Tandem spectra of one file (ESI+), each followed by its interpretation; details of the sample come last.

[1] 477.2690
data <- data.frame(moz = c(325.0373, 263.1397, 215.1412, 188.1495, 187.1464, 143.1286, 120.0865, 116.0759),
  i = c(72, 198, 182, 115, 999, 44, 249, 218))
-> Ion C24H37N4O6+, likely [M+H]+ of C24H36N4O6; structure open. Class: Polypeptides. Eluted at 196 s.
Peaks:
  263.1397 C14H19N2O3+
  187.1464 C14H19+
  143.1286 C6H15N4+
Possible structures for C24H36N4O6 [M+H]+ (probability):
  CCC(C)C(NC(=O)C(N)C(C)O)C(=O)NC(Cc1ccccc1)C(=O)N1CCCC1C(=O)O (in silico) (0.13)
  CC(C)CC(NC(=O)C(N)C(C)O)C(=O)NC(Cc1ccccc1)C(=O)N1CCCC1C(=O)O (in silico) (0.08)
  other (0.79)

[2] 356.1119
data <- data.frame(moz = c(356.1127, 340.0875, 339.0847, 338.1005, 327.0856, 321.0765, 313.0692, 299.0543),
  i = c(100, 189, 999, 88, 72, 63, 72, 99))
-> The ion is C19H18NO6+. Eluted at 206 s.
Peaks:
  356.1127 C19H18NO6+ precursor
  339.0847 C19H15O6+
  338.1005 C19H16NO5+
  327.0856 C18H15O6+
  321.0765 C19H13O5+
  313.0692 C17H13O6+
  299.0543 C16H11O6+

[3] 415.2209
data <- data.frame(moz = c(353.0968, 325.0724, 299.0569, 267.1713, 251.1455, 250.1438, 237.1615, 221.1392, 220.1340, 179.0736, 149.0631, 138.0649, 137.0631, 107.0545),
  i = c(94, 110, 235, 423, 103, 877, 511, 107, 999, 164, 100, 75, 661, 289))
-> Ion C23H31N2O5+, likely [M+H]+ of C23H30N2O5; structure open. Eluted at 209 s.
Peaks:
  250.1438 C14H20NO3+
  220.1340 C13H18NO2+
Possible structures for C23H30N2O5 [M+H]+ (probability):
  COc1cc(CCC(=O)NCCCCNC(=O)CCc2ccc(O)cc2)ccc1O (in silico) (0.20)
  other (0.80)

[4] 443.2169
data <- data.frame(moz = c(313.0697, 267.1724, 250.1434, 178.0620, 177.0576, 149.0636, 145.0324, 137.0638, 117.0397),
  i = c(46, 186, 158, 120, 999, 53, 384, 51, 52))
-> The ion is C24H31N2O6+. Eluted at 225 s.
Peaks:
  313.0697 C17H13O6+
  250.1434 C14H20NO3+

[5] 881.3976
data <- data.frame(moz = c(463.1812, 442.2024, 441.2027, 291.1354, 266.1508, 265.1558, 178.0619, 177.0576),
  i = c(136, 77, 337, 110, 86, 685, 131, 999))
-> The ion is C48H57N4O12+. Eluted at 234 s.
Peaks:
  266.1508 C13H20N3O3+
Possible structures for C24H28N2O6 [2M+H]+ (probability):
  Diferuloyl putrescine, COc1cc(C=CC(=O)NCCCCNC(=O)C=Cc2ccc(O)c(OC)c2)ccc1O (0.30)
  other (0.70)

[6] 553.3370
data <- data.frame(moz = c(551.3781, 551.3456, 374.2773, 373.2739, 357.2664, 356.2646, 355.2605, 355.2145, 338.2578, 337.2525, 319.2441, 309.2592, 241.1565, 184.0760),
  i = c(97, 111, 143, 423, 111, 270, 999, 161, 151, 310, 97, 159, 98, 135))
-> The ion is C30H49O9+. Class: Steroids and steroid derivatives. Eluted at 278 s.
Peaks:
  373.2739 C24H37O3+
  355.2605 C24H35O2+
  355.2145 C19H31O6+
  309.2592 C23H33+
  241.1565 C17H21O+
Possible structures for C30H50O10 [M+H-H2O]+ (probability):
  CC(CCC(=O)O)C1CCC2C3C(O)CC4CC(OC5OC(CO)C(O)C(O)C5O)CCC4(C)C3CC(O)C12C (0.14)
  other (0.86)

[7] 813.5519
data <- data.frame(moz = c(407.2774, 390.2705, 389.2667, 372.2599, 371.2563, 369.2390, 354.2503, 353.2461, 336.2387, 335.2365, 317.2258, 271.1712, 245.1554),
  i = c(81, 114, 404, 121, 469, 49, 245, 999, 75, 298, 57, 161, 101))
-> The ion is C48H77O10+. Eluted at 279 s.
Peaks:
  407.2774 C24H39O5+
  389.2667 C24H37O4+
  371.2563 C24H35O3+
  369.2390 C24H33O3+
  353.2461 C24H33O2+
  335.2365 C24H31O+
  317.2258 C24H29+
  271.1712 C18H23O2+
  245.1554 C16H21O2+

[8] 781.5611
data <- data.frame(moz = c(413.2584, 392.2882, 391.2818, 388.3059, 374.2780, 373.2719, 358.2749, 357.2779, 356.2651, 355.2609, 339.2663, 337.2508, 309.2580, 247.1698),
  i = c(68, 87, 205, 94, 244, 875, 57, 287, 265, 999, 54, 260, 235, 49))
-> The ion is C48H77O8+. Eluted at 319 s.
Peaks:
  391.2818 C24H39O4+
  373.2719 C24H37O3+
  357.2779 C24H37O2+
  355.2609 C24H35O2+
  339.2663 C24H35O+
  337.2508 C24H33O+
  309.2580 C23H33+
  247.1698 C16H23O2+

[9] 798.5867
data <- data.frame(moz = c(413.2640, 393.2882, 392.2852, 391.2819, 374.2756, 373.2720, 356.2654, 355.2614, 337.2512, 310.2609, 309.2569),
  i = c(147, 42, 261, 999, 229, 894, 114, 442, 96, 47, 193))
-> The ion is C48H80NO8+. This ion alone may not settle the call. Eluted at 320 s.
Peaks:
  413.2640 C26H37O4+
  391.2819 C24H39O4+
  373.2720 C24H37O3+
  355.2614 C24H35O2+
  337.2512 C24H33O+
  309.2569 C23H33+

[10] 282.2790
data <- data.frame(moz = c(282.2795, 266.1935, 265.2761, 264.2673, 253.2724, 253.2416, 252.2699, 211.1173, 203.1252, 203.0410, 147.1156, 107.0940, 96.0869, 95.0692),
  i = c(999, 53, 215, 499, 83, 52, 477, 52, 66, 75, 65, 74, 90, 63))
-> The ion is C18H36NO+. Eluted at 323 s.
Peaks:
  282.2795 C18H36NO+ precursor
  264.2673 C18H34N+
  252.2699 C17H34N+
  147.1156 C11H15+

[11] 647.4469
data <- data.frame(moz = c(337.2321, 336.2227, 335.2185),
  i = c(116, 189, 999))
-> The ion is C36H64NaO8+. Eluted at 330 s.
Peaks:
  337.2321 C18H34NaO4+

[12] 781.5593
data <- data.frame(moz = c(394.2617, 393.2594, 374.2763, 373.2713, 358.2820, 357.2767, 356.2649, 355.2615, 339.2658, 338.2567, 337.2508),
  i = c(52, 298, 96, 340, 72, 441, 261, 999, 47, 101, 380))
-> The ion is C48H77O8+. Class: Steroids and steroid derivatives. Eluted at 341 s.
Peaks:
  373.2713 C24H37O3+
  357.2767 C24H37O2+
  355.2615 C24H35O2+
  339.2658 C24H35O+
  337.2508 C24H33O+

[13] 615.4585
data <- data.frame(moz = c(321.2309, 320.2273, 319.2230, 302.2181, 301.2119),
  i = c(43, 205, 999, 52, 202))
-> The ion is C36H64NaO6+. Class: Fatty Acyls. Eluted at 364 s.
Peaks:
  301.2119 C18H30NaO2+

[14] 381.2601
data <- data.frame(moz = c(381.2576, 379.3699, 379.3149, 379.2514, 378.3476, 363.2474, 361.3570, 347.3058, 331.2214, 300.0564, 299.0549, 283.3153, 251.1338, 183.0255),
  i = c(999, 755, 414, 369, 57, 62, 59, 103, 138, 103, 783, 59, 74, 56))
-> No confident match or formula. Eluted at 380 s.

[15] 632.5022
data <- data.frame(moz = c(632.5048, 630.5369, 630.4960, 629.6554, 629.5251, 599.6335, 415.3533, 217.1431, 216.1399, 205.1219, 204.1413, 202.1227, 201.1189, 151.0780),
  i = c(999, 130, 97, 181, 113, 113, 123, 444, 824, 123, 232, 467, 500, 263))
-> Unassigned. Eluted at 617 s.

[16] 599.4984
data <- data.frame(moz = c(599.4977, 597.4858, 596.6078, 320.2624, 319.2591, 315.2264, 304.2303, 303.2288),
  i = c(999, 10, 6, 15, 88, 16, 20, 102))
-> The ion is C37H68NaO4+. Eluted at 629 s.
Peaks:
  599.4977 C37H68NaO4+ precursor
  319.2591 C19H36NaO2+
  315.2264 C19H32NaO2+

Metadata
Source given for the study: animalia
Acquired on: maXis
Preparation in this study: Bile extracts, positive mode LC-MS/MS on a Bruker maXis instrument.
Material: bile
Method: positive mode LC-MS/MS, maXis
Title: Bile Extracts from over 1600 animals Positive mode
Keywords: Bile Acids, Animals, Bile Salts
